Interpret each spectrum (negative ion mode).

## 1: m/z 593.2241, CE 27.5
59.014(0.11) C2H3O2-
61.988(0.12)
67.019(0.07) C4H3O-
69.032(0.06)
69.036(0.09)
71.014(0.08) C3H3O2-
72.993(0.28) C2HO3-
85.030(0.09) C4H5O2-
87.009(0.07) C3H3O3-
89.024(0.06) C3H5O3-
101.024(0.06) C4H5O3-
109.066(0.10) C7H9O-
121.066(0.05) C8H9O-
123.045(0.05) C7H7O2-
137.061(0.16) C8H9O2-
169.051(0.12) C8H9O4-
187.061(0.13) C8H11O5-
191.056(0.09) C7H11O6-
227.035(0.15) C13H7O4-
229.051(0.08) C13H9O4-
255.030(0.22)
284.032(0.27) C15H8O6-•
285.041(0.91) C15H9O6-
286.044(0.06)
549.235(0.05) C28H37O11- (CO2 lost)
575.137(0.11)
575.218(0.09)
593.222(1.00) C29H37O13- precursor
-> Best ion formula, uncertain: C29H37O13-. Confidence 0.62.

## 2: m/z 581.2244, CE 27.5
59.014(0.09) C2H3O2-
67.019(0.02)
71.014(0.05) C3H3O2-
85.030(0.10) C4H5O2-
87.009(0.06) C3H3O3-
89.024(0.02)
93.035(0.19) C6H5O-
101.025(0.03)
109.030(0.03)
111.045(0.03)
113.025(0.02)
127.040(0.03)
131.035(0.02)
137.025(0.22) C7H5O3-
173.046(0.06) C7H9O5-
187.041(0.04) C11H7O3-
191.056(1.00) C7H11O6-
192.060(0.03)
299.165(0.04) C19H23O3-
309.150(0.05) C20H21O3-
327.160(0.12) C20H23O4-
345.171(0.07) C20H25O5-
371.150(0.05) C21H23O6-
373.259(0.04)
389.218(0.05)
443.193(0.19) C21H31O10- (C7H6O3 lost)
563.215(0.02)
581.223(0.26) C28H37O13- precursor
-> Composition C28H37O13-; not identified further. Confidence 0.99.

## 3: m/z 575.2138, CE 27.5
59.014(0.88) C2H3O2-
61.988(0.35)
69.035(0.14) C4H5O-
71.014(0.06) C3H3O2-
72.993(1.00) C2HO3-
85.030(0.07) C4H5O2-
87.009(0.31) C3H3O3-
93.071(0.09) C7H9-
95.050(0.07) C6H7O-
97.030(0.32) C5H5O2-
107.050(0.07) C7H7O-
121.066(0.06) C8H9O-
122.038(0.06)
123.045(0.06) C7H7O2-
137.061(0.59) C8H9O2-
147.118(0.08) C11H15-
161.061(0.07) C10H9O2-
163.076(0.08) C10H11O2-
335.202(0.09) C23H27O2-
379.192(0.15) C24H27O4- (C5H8O8 lost)
397.201(0.07)
407.185(0.07)
469.186(0.36) C26H29O8- (C3H6O4 lost)
495.205(0.23)
515.229(0.17)
557.203(0.79) C29H33O11- (H2O lost)
558.207(0.11)
575.211(0.26) C29H35O12- precursor
-> Composition C29H35O12-; not identified further. Confidence 0.92.

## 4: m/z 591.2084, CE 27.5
57.035(0.04)
59.014(0.08) C2H3O2-
71.014(0.04) C3H3O2-
72.993(0.05) C2HO3-
73.030(0.07) C3H5O2-
75.009(0.05) C2H3O3-
83.014(0.03)
85.030(0.04) C4H5O2-
101.024(0.04) C4H5O3-
107.014(0.06)
109.030(0.04)
109.066(0.04)
121.030(0.05) C7H5O2-
135.082(0.03)
151.004(0.23)
163.004(0.04)
178.999(0.10)
243.030(0.05) C13H7O5-
255.030(0.12)
257.046(0.04)
271.025(0.22)
285.040(0.26) C15H9O6-
300.028(0.25) C15H8O7-•
301.035(1.00) C15H9O7-
302.039(0.09)
399.237(0.05)
473.182(0.08) C25H29O9- (C4H6O4 lost)
591.209(0.62) C29H35O13- precursor
-> Likely formula C29H36O13 ([M-H]-, ion C29H35O13-). Confidence 0.76.

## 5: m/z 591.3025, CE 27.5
55.019(0.04)
57.035(0.04) C3H5O-
59.014(0.44) C2H3O2-
71.014(0.50) C3H3O2-
73.030(0.17) C3H5O2-
83.014(0.10) C4H3O2-
85.030(0.24) C4H5O2-
89.024(0.05) C3H5O3-
99.009(0.08) C4H3O3-
101.024(0.41) C4H5O3-
107.014(0.04)
113.025(0.24) C5H5O3-
131.035(0.20) C5H7O4-
151.004(0.15)
159.030(0.06) C6H7O5-
161.046(0.36) C6H9O5-
178.999(0.06)
255.030(0.10)
271.025(0.12)
284.033(0.04)
285.040(0.09) C15H9O6-
300.028(0.15) C15H8O7-•
301.035(0.61) C15H9O7-
302.039(0.04)
399.239(1.00) C21H35O7- (C7H12O6 lost)
400.241(0.10)
531.281(0.33) C26H43O11- (C2H4O2 lost)
532.285(0.04)
-> Best ion formula, uncertain: C28H47O13-. Confidence 0.81.

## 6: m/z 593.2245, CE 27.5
57.035(0.02) C3H5O-
59.014(0.03) C2H3O2-
61.988(0.03)
71.014(0.02) C3H3O2-
85.030(0.04) C4H5O2-
87.009(0.06) C3H3O3-
89.024(0.02) C3H5O3-
109.066(0.05) C7H9O-
121.066(0.03) C8H9O-
123.045(0.03) C7H7O2-
135.082(0.02) C9H11O-
137.061(0.10) C8H9O2-
139.077(0.02) C8H11O2-
151.077(0.02) C9H11O2-
165.056(0.02) C9H9O3-
167.072(0.02) C9H11O3-
173.097(0.02) C12H13O-
175.113(0.02) C12H15O-
177.056(0.02) C10H9O3-
177.091(0.03) C11H13O2-
191.108(0.02) C12H15O2-
193.087(0.02) C11H13O3-
195.067(0.02) C10H11O4-
217.087(0.02) C13H13O3-
235.098(0.02) C13H15O4-
471.202(0.02) C26H31O8- (C3H6O5 lost)
533.204(0.02) C27H33O11- (C2H4O2 lost)
593.224(1.00) C29H37O13- precursor
-> Composition C29H37O13-; not identified further. Confidence 1.00.

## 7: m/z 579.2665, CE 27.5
59.014(0.38) C2H3O2-
61.988(0.12)
65.003(0.04) C4HO-
71.014(0.29) C3H3O2-
72.993(0.03)
73.030(0.06) C3H5O2-
83.014(0.04) C4H3O2-
85.030(0.09) C4H5O2-
88.988(0.04) C2HO4-
89.025(0.28) C3H5O3-
101.025(0.21) C4H5O3-
107.014(0.05)
113.025(0.09) C5H5O3-
117.035(0.04) C8H5O-
119.035(0.04) C4H7O4-
125.025(0.07) C6H5O3-
131.035(0.16) C5H7O4-
149.046(0.16) C5H9O5-
151.004(0.12)
152.011(0.07)
161.045(0.04)
178.998(0.05)
191.056(0.11) C7H11O6-
225.055(0.03)
269.046(1.00) C15H9O5-
270.049(0.07)
387.203(0.35) C19H31O8- (C7H12O6 lost)
519.245(0.27) C24H39O12- (C2H4O2 lost)
-> Composition C26H43O14-; not identified further. Confidence 0.96.

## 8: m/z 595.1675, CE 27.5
59.014(0.03)
65.003(0.02)
107.014(0.04)
117.035(0.02)
151.004(0.11)
152.012(0.03)
178.999(0.06)
227.034(0.02)
243.030(0.09) C13H7O5-
254.022(0.02)
255.030(0.23)
269.046(0.53) C15H9O5-
270.048(0.03)
271.025(0.55)
272.029(0.03)
299.020(0.03)
300.028(1.00) C15H8O7-•
301.034(0.13)
-> Likely formula C27H32O15 ([M-H]-, ion C27H31O15-). Confidence 0.92.

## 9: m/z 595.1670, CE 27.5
59.014(0.04) C2H3O2-
65.003(0.04) C4HO-
71.014(0.02)
83.014(0.02)
107.014(0.05)
117.035(0.04) C8H5O-
119.050(0.02)
124.017(0.02)
125.025(0.05) C6H5O3-
151.004(0.12)
152.012(0.07)
178.999(0.05)
225.055(0.04) C14H9O3-
269.046(1.00) C15H9O5-
270.049(0.05)
595.168(0.11) C27H31O15- precursor
-> Likely formula C27H32O15 ([M-H]-, ion C27H31O15-). Confidence 0.99.

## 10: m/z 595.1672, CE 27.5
59.014(0.04)
65.003(0.04)
83.014(0.02)
85.030(0.02)
107.014(0.05)
117.035(0.04)
125.025(0.08) C6H5O3-
143.035(0.04)
151.004(0.10)
152.012(0.06)
165.019(0.03)
178.999(0.05)
225.057(0.03)
259.061(0.14) C14H11O5-
269.046(1.00) C15H9O5-
270.049(0.06)
287.056(0.15) C15H11O6-
315.014(0.02)
316.023(0.02)
577.157(0.11) C27H29O14- (H2O lost)
-> Likely formula C27H32O15 ([M-H]-, ion C27H31O15-). Confidence 0.98.

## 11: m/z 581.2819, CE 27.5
57.034(0.04) C3H5O-
59.014(0.75) C2H3O2-
61.988(0.07)
71.014(0.56) C3H3O2-
73.030(0.16) C3H5O2-
83.014(0.08) C4H3O2-
85.030(0.26) C4H5O2-
89.025(0.16) C3H5O3-
99.009(0.06) C4H3O3-
101.024(0.38) C4H5O3-
113.025(0.24) C5H5O3-
125.025(0.09) C6H5O3-
131.035(0.20) C5H7O4-
143.036(0.06) C6H7O4-
159.030(0.05) C6H7O5-
161.046(0.32) C6H9O5-
178.027(0.05)
193.050(0.05) C10H9O4-
227.166(0.10) C13H23O3-
375.146(0.07)
376.148(0.16)
377.151(0.04)
389.219(1.00) C19H33O8- (C7H12O6 lost)
390.223(0.07)
419.172(0.07)
521.189(0.05)
521.261(0.67) C24H41O12- (C2H4O2 lost)
522.264(0.08)
-> Likely formula C24H42O12 ([M+CH3COO]-, ion C26H45O14-). Confidence 0.93.

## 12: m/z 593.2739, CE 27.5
78.959(0.59) O3P-
96.970(0.11) H2O4P-
152.996(1.00) C3H6O5P-
171.007(0.03)
223.001(0.10) C6H8O7P-
241.012(0.26) C6H10O8P-
259.022(0.02)
277.217(0.46) C18H29O2-
278.220(0.04)
315.049(0.19) C9H16O10P-
333.060(0.02)
593.273(0.71) C27H46O12P- precursor
-> Lipid: LPI 18:3 (C27H47O12P, [M-H]-). Double-bond position and branching are not determined.

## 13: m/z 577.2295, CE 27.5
72.993(0.03) C2HO3-
73.030(0.04) C3H5O2-
87.045(0.05) C4H7O2-
109.066(0.27) C7H9O-
121.066(0.04) C8H9O-
123.045(0.02) C7H7O2-
125.061(0.03) C7H9O2-
137.061(0.07) C8H9O2-
139.076(0.03) C8H11O2-
161.097(0.03) C11H13O-
167.072(0.05) C9H11O3-
175.113(0.05) C12H15O-
177.092(0.04) C11H13O2-
179.108(0.02) C11H15O2-
191.108(0.02) C12H15O2-
217.087(0.03) C13H13O3-
219.102(0.04) C13H15O3-
323.164(0.03)
453.230(0.06) C27H33O6- (C2H4O6 lost)
455.208(0.04) C26H31O7- (C3H6O5 lost)
471.237(0.03)
479.208(0.04) C28H31O7- (CH6O5 lost)
497.219(0.03) C28H33O8- (CH4O4 lost)
515.230(0.06) C28H35O9- (CH2O3 lost)
517.208(0.05) C27H33O10- (C2H4O2 lost)
533.240(0.26) C28H37O10- (CO2 lost)
559.218(0.03) C29H35O11- (H2O lost)
577.229(1.00) C29H37O12- precursor
-> Composition C29H37O12-; not identified further. Confidence 1.00.

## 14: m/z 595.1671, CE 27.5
59.014(0.06) C2H3O2-
65.003(0.03)
71.014(0.04) C3H3O2-
89.024(0.03)
101.024(0.02)
107.014(0.04)
117.035(0.03)
125.025(0.02)
151.004(0.09)
152.012(0.03)
178.999(0.03)
225.056(0.03)
269.046(1.00) C15H9O5-
270.049(0.06)
595.168(0.09) C27H31O15- precursor
-> Likely formula C27H32O15 ([M-H]-, ion C27H31O15-). Confidence 1.00.

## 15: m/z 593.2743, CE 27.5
69.054(0.32)
78.959(0.96) O3P-
96.970(0.22) H2O4P-
152.996(0.88) C3H6O5P-
209.118(0.14) C12H17O3-
241.012(0.43) C6H10O8P-
277.218(0.73) C18H29O2-
278.221(0.06)
307.902(0.05)
315.049(0.15) C9H16O10P-
382.791(0.04)
413.209(0.11)
440.914(0.04)
593.274(1.00) C27H46O12P- precursor
-> Lipid: LPI 18:3 (C27H47O12P, [M-H]-). The chain is known only by its carbons and double bonds.

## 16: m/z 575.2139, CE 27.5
73.030(0.04) C3H5O2-
87.045(0.04) C4H7O2-
106.042(0.03) C7H6O-•
109.066(0.13) C7H9O-
121.030(0.04) C7H5O2-
121.066(0.03) C8H9O-
123.045(0.02) C7H7O2-
137.061(0.03) C8H9O2-
139.076(0.02) C8H11O2-
151.076(0.02) C9H11O2-
153.020(0.03) C7H5O4-
161.097(0.02) C11H13O-
163.077(0.03) C10H11O2-
175.113(0.07) C12H15O-
177.092(0.05) C11H13O2-
179.108(0.03) C11H15O2-
215.108(0.02) C14H15O2-
219.103(0.02) C13H15O3-
245.118(0.03) C15H17O3-
285.040(0.03) C15H9O6-
287.094(0.05) C16H15O5-
289.109(0.02) C16H17O5-
451.215(0.03)
455.174(0.03)
513.215(0.05) C28H33O9- (CH2O3 lost)
531.224(0.04) C28H35O10- (CO2 lost)
557.204(0.03) C29H33O11- (H2O lost)
575.214(1.00) C29H35O12- precursor
-> Likely formula C29H36O12 ([M-H]-, ion C29H35O12-). Confidence 0.99.

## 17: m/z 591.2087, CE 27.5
57.035(0.05) C3H5O-
59.014(0.13) C2H3O2-
61.988(0.05)
69.039(0.06)
71.014(0.10) C3H3O2-
72.993(0.08) C2HO3-
73.029(0.15) C3H5O2-
75.009(0.09) C2H3O3-
85.030(0.06) C4H5O2-
101.025(0.08) C4H5O3-
107.014(0.05)
109.066(0.07) C7H9O-
121.066(0.05) C8H9O-
149.060(0.06) C9H9O2-
151.004(0.21)
175.077(0.05) C11H11O2-
178.999(0.11)
243.030(0.05) C13H7O5-
255.030(0.13)
271.025(0.23)
285.041(0.09) C15H9O6-
300.028(0.30) C15H8O7-•
301.035(1.00) C15H9O7-
302.039(0.06)
399.239(0.13)
473.181(0.17) C25H29O9- (C4H6O4 lost)
531.280(0.06)
591.210(0.78) C29H35O13- precursor
-> Likely formula C29H36O13 ([M-H]-, ion C29H35O13-). Confidence 0.76.

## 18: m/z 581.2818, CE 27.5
55.019(0.04)
59.014(0.50) C2H3O2-
61.988(0.11)
71.014(0.63) C3H3O2-
71.050(0.04) C4H7O-
73.029(0.14) C3H5O2-
83.014(0.07) C4H3O2-
85.030(0.25) C4H5O2-
89.024(0.34) C3H5O3-
99.009(0.09) C4H3O3-
101.024(0.38) C4H5O3-
113.025(0.18) C5H5O3-
119.035(0.04) C4H7O4-
125.025(0.06) C6H5O3-
131.035(0.10) C5H7O4-
139.077(0.06) C8H11O2-
143.035(0.05) C6H7O4-
149.045(0.16) C5H9O5-
153.092(0.04) C9H13O2-
155.108(0.18) C9H15O2-
159.030(0.04) C6H7O5-
161.046(0.23) C6H9O5-
227.165(0.28) C13H23O3-
293.089(0.04)
389.218(0.72) C19H33O8- (C7H12O6 lost)
390.221(0.07)
521.261(1.00) C24H41O12- (C2H4O2 lost)
522.263(0.10)
-> Composition C26H45O14-; not identified further. Confidence 0.99.

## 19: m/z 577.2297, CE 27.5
59.014(0.06) C2H3O2-
71.014(0.05) C3H3O2-
72.993(0.06) C2HO3-
73.030(0.05) C3H5O2-
107.014(0.11)
109.030(0.05) C6H5O2-
109.066(0.19) C7H9O-
121.030(0.07) C7H5O2-
125.025(0.17) C6H5O3-
139.077(0.07) C8H11O2-
151.004(0.28)
152.012(0.07)
163.113(0.09) C11H15O-
178.999(0.15)
227.035(0.13) C13H7O4-
255.030(0.29)
259.061(0.18) C14H11O5-
269.046(1.00) C15H9O5-
270.050(0.05)
271.025(0.15)
284.033(0.30) C15H8O6-•
285.038(0.07)
287.055(0.16)
300.027(0.14) C15H8O7-•
301.036(0.88) C15H9O7-
302.040(0.08)
533.240(0.33) C28H37O10- (CO2 lost)
577.230(0.52) C29H37O12- precursor
-> Best ion formula, uncertain: C29H37O12-. Confidence 0.58.

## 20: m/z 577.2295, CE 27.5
59.014(0.04)
67.019(0.23) C4H3O-
71.014(0.02)
72.993(1.00) C2HO3-
85.030(0.03)
95.050(0.02)
97.030(0.06) C5H5O2-
107.050(0.02)
109.066(0.08) C7H9O-
112.988(0.03)
122.037(0.03)
125.061(0.09) C7H9O2-
137.061(0.24) C8H9O2-
147.082(0.02)
149.061(0.03)
161.097(0.02)
163.113(0.02)
169.051(0.35) C8H9O4-
187.061(0.43) C8H11O5-
219.102(0.03)
333.136(0.03)
449.196(0.03)
467.207(0.12) C27H31O7- (C2H6O5 lost)
479.206(0.03)
485.217(0.04)
541.205(0.09)
559.219(0.13) C29H35O11- (H2O lost)
577.230(0.22) C29H37O12- precursor
-> Best ion formula, uncertain: C29H37O12-. Confidence 0.83.

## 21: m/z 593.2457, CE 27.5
59.014(1.00) C2H3O2-
61.988(0.58)
71.014(0.65) C3H3O2-
72.993(0.07) C2HO3-
73.030(0.21) C3H5O2-
83.014(0.06) C4H3O2-
85.030(0.12) C4H5O2-
89.025(0.93) C3H5O3-
99.009(0.34) C4H3O3-
101.025(0.31) C4H5O3-
113.025(0.10) C5H5O3-
125.025(0.09) C6H5O3-
131.035(0.59) C5H7O4-
149.046(0.70) C5H9O5-
161.046(0.07) C6H9O5-
167.108(0.40) C10H15O2-
191.056(0.42) C7H11O6-
191.108(0.18) C12H15O2-
209.118(0.16) C12H17O3-
221.119(0.16) C13H17O3-
227.034(0.10) C13H7O4-
233.067(0.06) C9H13O7-
255.030(0.16)
284.032(0.19) C15H8O6-•
285.041(0.31) C15H9O6-
293.088(0.06) C11H17O9-
401.254(0.09)
533.292(0.06)
-> Composition C26H41O15-; not identified further. Confidence 0.99.

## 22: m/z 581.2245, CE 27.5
59.014(1.00) C2H3O2-
116.929(0.04)
151.004(0.08)
269.082(0.08) C16H13O4-
283.098(0.04)
285.040(0.06) C15H9O6-
299.093(0.05) C17H15O5-
311.092(0.10) C18H15O5-
314.116(0.14) C18H18O5-•
326.116(0.07)
329.140(0.49) C19H21O5-
330.143(0.03)
341.139(0.25) C20H21O5-
419.174(0.02)
521.262(0.02)
581.218(0.03) C28H37O13- precursor
-> Best ion formula, uncertain: C28H37O13-. Confidence 0.83.

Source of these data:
Source given for the study: Schisandra chinensis
Acquired on: Q Exactive
Project: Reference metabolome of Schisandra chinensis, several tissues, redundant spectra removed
